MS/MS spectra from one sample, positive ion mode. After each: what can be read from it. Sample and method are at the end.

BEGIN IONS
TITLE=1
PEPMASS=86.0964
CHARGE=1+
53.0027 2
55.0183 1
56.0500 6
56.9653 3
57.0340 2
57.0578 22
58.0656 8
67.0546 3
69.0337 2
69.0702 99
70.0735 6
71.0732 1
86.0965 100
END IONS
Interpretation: Ion formula C5H12N+; adduct and structure open. Observed at 0.4 min.
Annotated peaks: m/z 86.0965 C5H12N+ (precursor); m/z 69.0702 C5H9+; m/z 58.0656 C3H8N+; m/z 56.0500 C3H6N+

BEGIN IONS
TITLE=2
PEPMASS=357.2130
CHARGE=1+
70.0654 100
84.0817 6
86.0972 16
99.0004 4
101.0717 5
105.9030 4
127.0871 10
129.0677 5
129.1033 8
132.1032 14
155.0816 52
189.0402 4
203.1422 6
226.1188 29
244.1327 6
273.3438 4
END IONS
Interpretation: Likely formula C16H28N4O5 ([M+H]+, ion C16H29N4O5+). Observed at 1.4 min.
Structure candidates for C16H28N4O5 [M+H]+, most likely first: 12% CC(C)CC(NC(=O)C(C)NC(=O)CNC(=O)C1CCCN1)C(=O)O (in silico); 6% CCC(C)C(NC(=O)C(C)NC(=O)CNC(=O)C1CCCN1)C(=O)O (in silico); 82% other
Annotated peaks: m/z 244.1327 C15H18NO2+; m/z 226.1188 C10H16N3O3+; m/z 203.1422 C14H19O+; m/z 189.0402 C8H5N4O2+; m/z 155.0816 C7H11N2O2+; m/z 129.1033 C6H13N2O+; m/z 127.0871 C6H11N2O+; m/z 101.0717 C4H9N2O+; m/z 86.0972 C5H12N+; m/z 84.0817 C5H10N+; m/z 70.0654 C4H8N+

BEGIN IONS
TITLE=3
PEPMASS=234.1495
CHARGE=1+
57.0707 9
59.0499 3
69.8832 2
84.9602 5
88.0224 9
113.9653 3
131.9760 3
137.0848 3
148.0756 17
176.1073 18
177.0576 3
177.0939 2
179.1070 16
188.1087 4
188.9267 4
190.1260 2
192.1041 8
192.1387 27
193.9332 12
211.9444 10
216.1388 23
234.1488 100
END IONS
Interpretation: Ion formula C14H20NO2+; adduct and structure open. Observed at 1.7 min.
Annotated peaks: m/z 234.1488 C14H20NO2+ (precursor); m/z 216.1388 C14H18NO+; m/z 192.1387 C12H18NO+; m/z 179.1070 C11H15O2+; m/z 176.1073 C11H14NO+; m/z 148.0756 C9H10NO+; m/z 59.0499 C3H7O+; m/z 57.0707 C4H9+

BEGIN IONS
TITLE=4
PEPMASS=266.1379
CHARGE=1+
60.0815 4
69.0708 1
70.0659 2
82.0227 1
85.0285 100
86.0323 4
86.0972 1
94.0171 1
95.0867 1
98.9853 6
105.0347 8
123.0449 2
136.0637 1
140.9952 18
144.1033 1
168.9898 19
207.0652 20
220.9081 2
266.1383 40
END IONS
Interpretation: Formula C14H20NO4, ion [M]+. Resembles Benzoyl-carnitine (C[N+](C)(C)CC(CC(=O)O)OC(=O)c1ccccc1) but not peak for peak; possibly an isomer. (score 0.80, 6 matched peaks). Observed at 1.7 min.
Annotated peaks: m/z 266.1383 C14H20NO4+ (precursor); m/z 207.0652 C11H11O4+; m/z 123.0449 C7H7O2+; m/z 105.0347 C7H5O+; m/z 85.0285 C4H5O2+; m/z 60.0815 C3H10N+

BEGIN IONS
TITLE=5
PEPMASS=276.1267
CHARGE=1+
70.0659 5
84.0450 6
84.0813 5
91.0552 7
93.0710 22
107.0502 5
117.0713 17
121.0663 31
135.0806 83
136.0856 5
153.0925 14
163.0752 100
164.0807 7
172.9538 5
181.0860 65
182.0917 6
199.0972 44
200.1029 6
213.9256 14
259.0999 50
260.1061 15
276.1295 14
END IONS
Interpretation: Likely formula C12H18O4S ([M+NH4]+, ion C12H22NO4S+). Observed at 1.8 min.
Annotated peaks: m/z 276.1295 C12H22NO4S+ (precursor); m/z 259.0999 C12H19O4S+; m/z 199.0972 C10H15O4+; m/z 181.0860 C10H13O3+; m/z 163.0752 C10H11O2+; m/z 135.0806 C9H11O+; m/z 107.0502 C7H7O+; m/z 93.0710 C7H9+; m/z 91.0552 C7H7+

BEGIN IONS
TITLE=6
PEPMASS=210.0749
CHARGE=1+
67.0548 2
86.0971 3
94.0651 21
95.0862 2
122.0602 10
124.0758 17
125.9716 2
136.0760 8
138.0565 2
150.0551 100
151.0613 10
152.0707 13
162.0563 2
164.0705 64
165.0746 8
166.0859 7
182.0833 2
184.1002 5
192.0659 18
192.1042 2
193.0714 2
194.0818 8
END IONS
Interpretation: Ion formula C10H12NO4+; adduct and structure open. Observed at 1.9 min.
Annotated peaks: m/z 192.0659 C10H10NO3+; m/z 166.0859 C9H12NO2+; m/z 164.0705 C9H10NO2+; m/z 152.0707 C8H10NO2+; m/z 150.0551 C8H8NO2+; m/z 136.0760 C8H10NO+; m/z 124.0758 C7H10NO+; m/z 122.0602 C7H8NO+; m/z 94.0651 C6H8N+

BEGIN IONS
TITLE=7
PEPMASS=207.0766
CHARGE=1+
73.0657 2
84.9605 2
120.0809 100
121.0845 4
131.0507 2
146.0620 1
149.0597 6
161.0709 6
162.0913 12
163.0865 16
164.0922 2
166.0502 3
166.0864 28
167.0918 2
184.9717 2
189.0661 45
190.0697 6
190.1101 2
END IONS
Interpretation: Ion formula C10H11N2O3+; adduct and structure open. Observed at 1.9 min.
Annotated peaks: m/z 189.0661 C10H9N2O2+; m/z 163.0865 C9H11N2O+; m/z 161.0709 C9H9N2O+; m/z 149.0597 C9H9O2+; m/z 120.0809 C8H10N+

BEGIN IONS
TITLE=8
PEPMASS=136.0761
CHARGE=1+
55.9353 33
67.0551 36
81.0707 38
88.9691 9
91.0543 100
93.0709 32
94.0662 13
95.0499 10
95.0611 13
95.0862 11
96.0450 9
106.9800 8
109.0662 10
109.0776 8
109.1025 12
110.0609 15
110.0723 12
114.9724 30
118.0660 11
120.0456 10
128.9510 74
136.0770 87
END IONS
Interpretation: Ion formula C8H10NO+; adduct and structure open. Observed at 2.2 min.
Annotated peaks: m/z 136.0770 C8H10NO+ (precursor); m/z 118.0660 C8H8N+; m/z 110.0609 C6H8NO+; m/z 96.0450 C5H6NO+; m/z 95.0499 C6H7O+; m/z 94.0662 C6H8N+; m/z 93.0709 C7H9+; m/z 91.0543 C7H7+; m/z 81.0707 C6H9+; m/z 67.0551 C5H7+

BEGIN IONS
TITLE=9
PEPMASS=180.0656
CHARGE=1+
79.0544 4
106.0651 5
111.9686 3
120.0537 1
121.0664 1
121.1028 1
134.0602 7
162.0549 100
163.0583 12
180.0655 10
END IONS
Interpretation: Likely formula C9H9NO3 ([M+H]+, ion C9H10NO3+). Observed at 2.3 min.
Annotated peaks: m/z 180.0655 C9H10NO3+ (precursor); m/z 162.0549 C9H8NO2+; m/z 134.0602 C8H8NO+; m/z 106.0651 C7H8N+; m/z 79.0544 C6H7+

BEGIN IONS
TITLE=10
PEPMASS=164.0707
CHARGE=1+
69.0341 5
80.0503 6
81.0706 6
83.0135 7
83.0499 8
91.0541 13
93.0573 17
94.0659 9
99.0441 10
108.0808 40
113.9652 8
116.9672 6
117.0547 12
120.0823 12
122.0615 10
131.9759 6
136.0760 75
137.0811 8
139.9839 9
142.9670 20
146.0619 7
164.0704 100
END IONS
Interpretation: Ion formula C9H10NO2+; adduct and structure open. Observed at 2.4 min.
Annotated peaks: m/z 164.0704 C9H10NO2+ (precursor); m/z 136.0760 C8H10NO+; m/z 108.0808 C7H10N+; m/z 99.0441 C5H7O2+; m/z 94.0659 C6H8N+; m/z 93.0573 C6H7N+•; m/z 91.0541 C7H7+; m/z 83.0499 C5H7O+; m/z 83.0135 C4H3O2+; m/z 81.0706 C6H9+; m/z 80.0503 C5H6N+; m/z 69.0341 C4H5O+

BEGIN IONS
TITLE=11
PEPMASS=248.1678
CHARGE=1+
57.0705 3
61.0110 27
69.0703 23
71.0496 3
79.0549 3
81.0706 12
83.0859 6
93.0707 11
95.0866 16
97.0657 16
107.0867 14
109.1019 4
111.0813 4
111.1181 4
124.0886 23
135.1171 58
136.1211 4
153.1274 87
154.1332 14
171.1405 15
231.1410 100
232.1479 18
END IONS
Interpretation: Ion formula C12H26NO2S+; adduct and structure open. Observed at 2.4 min.
Annotated peaks: m/z 231.1410 C12H23O2S+; m/z 153.1274 C10H17O+; m/z 135.1171 C10H15+; m/z 97.0657 C6H9O+; m/z 95.0866 C7H11+; m/z 93.0707 C7H9+; m/z 83.0859 C6H11+; m/z 81.0706 C6H9+; m/z 69.0703 C5H9+; m/z 61.0110 C2H5S+

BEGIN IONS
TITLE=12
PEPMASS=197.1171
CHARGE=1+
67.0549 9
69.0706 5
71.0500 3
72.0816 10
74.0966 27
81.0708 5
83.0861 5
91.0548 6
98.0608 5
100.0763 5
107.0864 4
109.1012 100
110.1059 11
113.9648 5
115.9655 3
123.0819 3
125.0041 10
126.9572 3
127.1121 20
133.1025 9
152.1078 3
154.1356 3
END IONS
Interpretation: Ion formula C11H17O3+; adduct and structure open. May be an in-source fragment. Observed at 2.5 min.
Annotated peaks: m/z 127.1121 C8H15O+; m/z 109.1012 C8H13+; m/z 91.0548 C7H7+; m/z 83.0861 C6H11+; m/z 81.0708 C6H9+; m/z 69.0706 C5H9+; m/z 67.0549 C5H7+

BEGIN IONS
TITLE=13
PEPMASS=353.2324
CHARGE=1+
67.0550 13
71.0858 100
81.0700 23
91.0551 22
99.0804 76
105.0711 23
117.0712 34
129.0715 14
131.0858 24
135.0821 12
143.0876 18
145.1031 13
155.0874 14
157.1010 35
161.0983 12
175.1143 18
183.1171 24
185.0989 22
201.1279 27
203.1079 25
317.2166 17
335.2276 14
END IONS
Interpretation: Ion formula C20H33O5+; adduct and structure open. This ion alone may not settle the call. Observed at 2.5 min.
Annotated peaks: m/z 183.1171 C14H15+; m/z 157.1010 C12H13+; m/z 131.0858 C10H11+; m/z 99.0804 C6H11O+; m/z 91.0551 C7H7+; m/z 81.0700 C6H9+; m/z 71.0858 C5H11+; m/z 67.0550 C5H7+

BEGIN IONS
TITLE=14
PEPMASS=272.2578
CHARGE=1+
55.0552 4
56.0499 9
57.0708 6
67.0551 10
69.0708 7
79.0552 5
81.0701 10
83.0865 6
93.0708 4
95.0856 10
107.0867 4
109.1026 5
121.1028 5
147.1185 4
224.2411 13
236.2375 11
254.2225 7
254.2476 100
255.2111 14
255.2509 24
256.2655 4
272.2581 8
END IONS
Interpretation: Likely formula C16H33NO2 ([M+H]+, ion C16H34NO2+). Observed at 2.9 min.
Annotated peaks: m/z 272.2581 C16H34NO2+ (precursor); m/z 254.2476 C16H32NO+; m/z 236.2375 C16H30N+; m/z 107.0867 C8H11+; m/z 95.0856 C7H11+; m/z 93.0708 C7H9+; m/z 83.0865 C6H11+; m/z 81.0701 C6H9+; m/z 79.0552 C6H7+; m/z 69.0708 C5H9+; m/z 67.0551 C5H7+; m/z 57.0708 C4H9+; m/z 56.0499 C3H6N+; m/z 55.0552 C4H7+

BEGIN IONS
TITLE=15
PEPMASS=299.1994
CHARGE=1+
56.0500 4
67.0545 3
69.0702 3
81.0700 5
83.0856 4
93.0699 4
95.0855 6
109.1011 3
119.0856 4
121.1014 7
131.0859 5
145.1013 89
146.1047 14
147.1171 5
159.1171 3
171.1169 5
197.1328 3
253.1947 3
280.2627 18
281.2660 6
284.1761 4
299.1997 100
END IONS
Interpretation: Ion formula C20H27O2+; adduct and structure open. Observed at 3.0 min.
Structure candidates, most likely first: 24% CC(C)(O)c1ccc2c(c1)CCC1C(C)(C(=O)O)CCCC21C as [M+H-H2O]+; 5% C=CCc1ccc2c(c1)CCC1C(C)(C(=O)O)CCCC21C as [M+H]+; 4% 3,4-didehydroretinoic acid, CC(C=CC1=C(C)C=CCC1(C)C)=CC=CC(C)=CC(=O)O as [M+H]+; 67% other
Annotated peaks: m/z 299.1997 C20H27O2+ (precursor); m/z 171.1169 C13H15+; m/z 147.1171 C11H15+; m/z 145.1013 C11H13+; m/z 131.0859 C10H11+; m/z 121.1014 C9H13+; m/z 119.0856 C9H11+; m/z 95.0855 C7H11+; m/z 93.0699 C7H9+; m/z 83.0856 C6H11+; m/z 81.0700 C6H9+

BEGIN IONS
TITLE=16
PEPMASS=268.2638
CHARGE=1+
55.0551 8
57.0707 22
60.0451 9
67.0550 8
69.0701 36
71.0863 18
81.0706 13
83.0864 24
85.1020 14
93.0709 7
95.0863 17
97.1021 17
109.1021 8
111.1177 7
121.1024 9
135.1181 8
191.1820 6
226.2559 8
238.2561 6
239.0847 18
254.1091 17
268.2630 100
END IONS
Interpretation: Ion formula C17H34NO+; adduct and structure open. Observed at 3.1 min.
Annotated peaks: m/z 268.2630 C17H34NO+ (precursor); m/z 111.1177 C8H15+; m/z 109.1021 C8H13+; m/z 97.1021 C7H13+; m/z 95.0863 C7H11+; m/z 93.0709 C7H9+; m/z 85.1020 C6H13+; m/z 83.0864 C6H11+; m/z 81.0706 C6H9+; m/z 71.0863 C5H11+; m/z 69.0701 C5H9+; m/z 67.0550 C5H7+; m/z 60.0451 C2H6NO+; m/z 57.0707 C4H9+; m/z 55.0551 C4H7+

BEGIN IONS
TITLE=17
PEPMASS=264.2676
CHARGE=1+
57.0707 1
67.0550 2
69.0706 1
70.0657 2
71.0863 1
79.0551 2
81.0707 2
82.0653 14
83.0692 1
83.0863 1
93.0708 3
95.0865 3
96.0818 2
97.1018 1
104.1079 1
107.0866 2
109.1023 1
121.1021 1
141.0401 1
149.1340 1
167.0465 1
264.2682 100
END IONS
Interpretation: Ion formula C18H34N+; adduct and structure open. Observed at 3.2 min.
Annotated peaks: m/z 264.2682 C18H34N+ (precursor); m/z 121.1021 C9H13+; m/z 109.1023 C8H13+; m/z 107.0866 C8H11+; m/z 97.1018 C7H13+; m/z 96.0818 C6H10N+; m/z 95.0865 C7H11+; m/z 93.0708 C7H9+; m/z 83.0863 C6H11+; m/z 82.0653 C5H8N+; m/z 81.0707 C6H9+; m/z 79.0551 C6H7+; m/z 71.0863 C5H11+; m/z 70.0657 C4H8N+; m/z 69.0706 C5H9+; m/z 67.0550 C5H7+; m/z 57.0707 C4H9+

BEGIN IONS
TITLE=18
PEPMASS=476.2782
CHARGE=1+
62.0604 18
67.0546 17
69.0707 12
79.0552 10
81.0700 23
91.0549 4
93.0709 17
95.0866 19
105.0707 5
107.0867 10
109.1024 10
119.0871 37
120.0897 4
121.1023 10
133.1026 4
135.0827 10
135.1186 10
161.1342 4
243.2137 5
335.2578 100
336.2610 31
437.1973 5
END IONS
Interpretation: [M+H]+ of LPE 18:3, C23H42NO7P (rule-based lipid annotation). Observed at 3.2 min.
Annotated peaks: m/z 335.2578 C21H35O3+; m/z 121.1023 C9H13+; m/z 107.0867 C8H11+; m/z 105.0707 C8H9+; m/z 95.0866 C7H11+; m/z 93.0709 C7H9+; m/z 81.0700 C6H9+; m/z 79.0552 C6H7+; m/z 69.0707 C5H9+; m/z 67.0546 C5H7+; m/z 62.0604 C2H8NO+

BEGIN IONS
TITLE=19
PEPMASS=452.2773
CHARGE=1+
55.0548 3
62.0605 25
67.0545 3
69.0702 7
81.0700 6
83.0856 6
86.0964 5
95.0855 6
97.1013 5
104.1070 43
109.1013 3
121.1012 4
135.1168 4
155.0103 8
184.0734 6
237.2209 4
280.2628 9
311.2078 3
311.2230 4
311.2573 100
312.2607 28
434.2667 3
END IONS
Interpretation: Ion formula C21H43NO7P+; adduct and structure open. Likely class: Glycerophospholipids. Observed at 3.3 min.
Annotated peaks: m/z 311.2573 C19H35O3+; m/z 311.2230 C18H31O4+; m/z 280.2628 C18H34NO+; m/z 237.2209 C16H29O+; m/z 184.0734 C5H15NO4P+; m/z 155.0103 C3H8O5P+; m/z 121.1012 C9H13+; m/z 104.1070 C5H14NO+; m/z 97.1013 C7H13+; m/z 95.0855 C7H11+; m/z 86.0964 C5H12N+; m/z 83.0856 C6H11+; m/z 81.0700 C6H9+; m/z 69.0702 C5H9+; m/z 62.0605 C2H8NO+

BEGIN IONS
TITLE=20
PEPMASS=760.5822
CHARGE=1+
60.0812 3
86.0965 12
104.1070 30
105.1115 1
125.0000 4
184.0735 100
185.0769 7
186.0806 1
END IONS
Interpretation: Level 3: PC 34:1 | C42H82NO8P | [M+H]+. Sum composition; the individual chains are not resolved. Observed at 3.3 min.
Annotated peaks: m/z 184.0735 C5H15NO4P+; m/z 125.0000 C2H6O4P+; m/z 104.1070 C5H14NO+; m/z 86.0965 C5H12N+

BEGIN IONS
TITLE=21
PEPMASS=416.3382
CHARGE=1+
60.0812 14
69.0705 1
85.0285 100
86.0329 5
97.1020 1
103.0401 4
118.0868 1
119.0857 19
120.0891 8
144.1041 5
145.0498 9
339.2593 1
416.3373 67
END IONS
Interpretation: [M+H]+ of CAR 16:0;O, C23H45NO5 (rule-based lipid annotation). Only the carbons, unsaturation and extra oxygens of the chain are known. Observed at 3.3 min.
Annotated peaks: m/z 416.3373 C23H46NO5+ (precursor); m/z 145.0498 C6H9O4+; m/z 119.0857 C9H11+; m/z 103.0401 C4H7O3+; m/z 85.0285 C4H5O2+; m/z 60.0812 C3H10N+

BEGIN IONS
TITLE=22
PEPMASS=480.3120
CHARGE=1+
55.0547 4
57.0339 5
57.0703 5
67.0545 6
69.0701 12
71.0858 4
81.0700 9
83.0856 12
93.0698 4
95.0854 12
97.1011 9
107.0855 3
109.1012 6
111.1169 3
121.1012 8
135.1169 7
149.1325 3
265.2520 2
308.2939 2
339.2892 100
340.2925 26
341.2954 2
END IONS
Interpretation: Ion formula C23H47NO7P+; adduct and structure open. Likely class: Glycerophospholipids. Observed at 3.7 min.
Annotated peaks: m/z 339.2892 C21H39O3+; m/z 135.1169 C10H15+; m/z 121.1012 C9H13+; m/z 109.1012 C8H13+; m/z 97.1011 C7H13+; m/z 95.0854 C7H11+; m/z 83.0856 C6H11+; m/z 81.0700 C6H9+; m/z 69.0701 C5H9+; m/z 67.0545 C5H7+; m/z 57.0703 C4H9+; m/z 57.0339 C3H5O+

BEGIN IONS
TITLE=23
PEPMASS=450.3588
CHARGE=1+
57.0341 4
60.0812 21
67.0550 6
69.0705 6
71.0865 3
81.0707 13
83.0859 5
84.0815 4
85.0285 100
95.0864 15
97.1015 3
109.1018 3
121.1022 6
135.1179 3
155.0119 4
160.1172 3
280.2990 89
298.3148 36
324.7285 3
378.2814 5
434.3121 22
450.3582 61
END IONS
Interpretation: Ion formula C27H48NO4+; adduct and structure open. Observed at 4.0 min.
Annotated peaks: m/z 450.3582 C27H48NO4+ (precursor); m/z 280.2990 C19H38N+; m/z 121.1022 C9H13+; m/z 95.0864 C7H11+; m/z 85.0285 C4H5O2+; m/z 83.0859 C6H11+; m/z 81.0707 C6H9+; m/z 69.0705 C5H9+; m/z 67.0550 C5H7+; m/z 60.0812 C3H10N+

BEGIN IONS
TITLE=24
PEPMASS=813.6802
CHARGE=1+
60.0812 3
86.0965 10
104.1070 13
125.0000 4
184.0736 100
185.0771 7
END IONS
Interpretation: [M+H]+ of SM 42:2;O2, C47H93N2O6P (rule-based lipid annotation). Sum composition; the individual chains are not resolved. Observed at 4.2 min.
Annotated peaks: m/z 184.0736 C5H15NO4P+; m/z 125.0000 C2H6O4P+; m/z 104.1070 C5H14NO+; m/z 86.0965 C5H12N+

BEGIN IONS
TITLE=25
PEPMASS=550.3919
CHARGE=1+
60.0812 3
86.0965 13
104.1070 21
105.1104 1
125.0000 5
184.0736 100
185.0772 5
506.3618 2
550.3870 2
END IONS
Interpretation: [M+H]+ of LPC 20:1, C28H56NO7P. Observed at 4.3 min.
Annotated peaks: m/z 550.3870 C28H57NO7P+ (precursor); m/z 184.0736 C5H15NO4P+; m/z 125.0000 C2H6O4P+; m/z 104.1070 C5H14NO+; m/z 86.0965 C5H12N+

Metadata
Organism: Mus musculus
Mass spectrometer: Q-Exactive
Preparation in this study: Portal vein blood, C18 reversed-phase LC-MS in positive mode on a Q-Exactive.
Run details: method: C18 reversed-phase, positive mode, Q-Exactive; time: 6 weeks; genotype: LDLR knockout; medium: high-fat diet; material: portal vein blood; latitude and longitude as deposited: 32.84 N, 117.26 W; treatment: intermittent hypoxia (IHH)
Project: Mouse Blood Metabolites
